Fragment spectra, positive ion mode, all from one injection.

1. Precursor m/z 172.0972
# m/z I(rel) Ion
55.0546 28 C4H7+
56.0499 25 C3H6N+
70.0653 47 C4H8N+
72.0445 56 C3H6NO+
72.0810 28 C4H10N+
73.0478 22
84.0445 100 C4H6NO+ (loss of C4H8O2)
84.0810 31 C5H10N+ (loss of C3H4O3)
85.0478 34
89.0711 30
89.9066 57
95.0856 21 C7H11+ (loss of CH3NO3)
98.0603 20 C5H8NO+ (loss of C3H6O2)
109.1010 21
112.0760 29 C6H10NO+ (loss of C2H4O2)
121.9579 29
126.0552 31 C6H8NO2+ (loss of C2H6O)
126.0916 86 C7H12NO+ (loss of CH2O2)
126.1279 69
130.0501 30 C5H8NO3+ (loss of C3H6)
130.9329 43
130.9584 31
131.0539 38
148.9441 22
148.9677 23
154.0864 40 C8H12NO2+ (loss of H2O)
154.1228 21
172.0973 75 precursor
Interpretation: C8H14NO3+; most likely C8H13NO3 as [M+H]+. No structure assigned. Observed at 5.8 min.
Ranked candidates: diethadione, CCC1(CC)COC(=O)NC1=O as [M+H]+, p=12%; 1,7.alpha.-Diepialexine, OCC1C(O)C(O)C2C(O)CCN12 as [M+H-H2O]+, p=6%; something else, p=82%

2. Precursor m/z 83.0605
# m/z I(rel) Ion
55.0546 9
56.0499 14 C3H6N+ (loss of HCN)
83.0605 100 precursor
Interpretation: C4H7N2+; most likely C4H6N2 as [M+H]+. No structure assigned. Observed at 5.9 min.
Ranked candidates for C4H6N2 [M+H]+: Fomepizole, Cc1cn[nH]c1, p=22%; 4-methylimidazole, Cc1cnc[nH]1, p=5%; N-methylpyrazole, Cn1cccn1, p=4%; 5-methyl-1H-pyrazole, Cc1ccn[nH]1, p=3%; 1-Methylimidazole, Cn1ccnc1, p=3%; something else, p=63%

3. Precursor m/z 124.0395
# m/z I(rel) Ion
68.0497 1 C4H6N+ (loss of C2O2)
78.0340 1 C5H4N+ (loss of CH2O2)
80.0496 10 C5H6N+ (loss of CO2)
81.0530 2
82.9282 1
83.0604 1
96.0445 12 C5H6NO+ (loss of CO)
96.0809 1
97.0480 1
112.0394 1
124.0396 100 precursor
Interpretation: Composition C6H6NO2+; not identified further. Observed at 6.1 min.

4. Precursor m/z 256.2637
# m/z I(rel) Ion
55.0545 4 C4H7+
57.0703 13 C4H9+
67.0544 3 C5H7+
69.0701 6 C5H9+
70.0652 3
71.0856 4 C5H11+
72.0808 1
74.0600 4 C3H8NO+
79.0544 1
81.0700 1 C6H9+
83.0857 2 C6H11+
85.1013 1 C6H13+
86.0962 1
88.0759 14 C4H10NO+
89.0601 1
93.0700 1
95.0855 3 C7H11+
97.1013 2 C7H13+
102.0915 6 C5H12NO+
116.1071 1 C6H14NO+
121.0285 1
125.0965 1
165.0701 1
182.0967 3
211.1441 3
228.1026 3
238.1819 1
256.2639 100 precursor
Interpretation: Formula C16H33NO, ion [M+H]+. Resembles Palmitamide (CCCCCCCCCCCCCCCC(N)=O) but not peak for peak; possibly an isomer. In shorthand, FA 16:0 amide. The spectrum does not place double bonds or branches. Observed at 5.9 min.

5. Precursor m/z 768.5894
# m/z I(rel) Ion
60.0811 7 C3H10N+
71.0732 4
86.0966 33 C5H12N+
98.9844 3
125.0001 22 C2H6O4P+
184.0737 100 C5H15NO4P+
Interpretation: ether phosphatidylcholine; PC O-36:4; C44H82NO7P; [M+H]+. Observed at 5.8 min.

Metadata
Sample origin: Mus musculus
Mass spectrometer: Q Exactive
Study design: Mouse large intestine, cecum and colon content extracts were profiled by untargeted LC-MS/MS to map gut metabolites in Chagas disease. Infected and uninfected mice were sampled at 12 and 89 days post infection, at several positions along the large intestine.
Sample metadata: material: large intestine tissue; health: Chagas disease; time: 12 days post infection; method: reverse phase C8, positive ESI, Q Exactive Plus, ddMS2; treatment: Trypanosoma cruzi infection; setting: 5 cm from anus
Data set: Mice GIMap Large-Intestine Positive
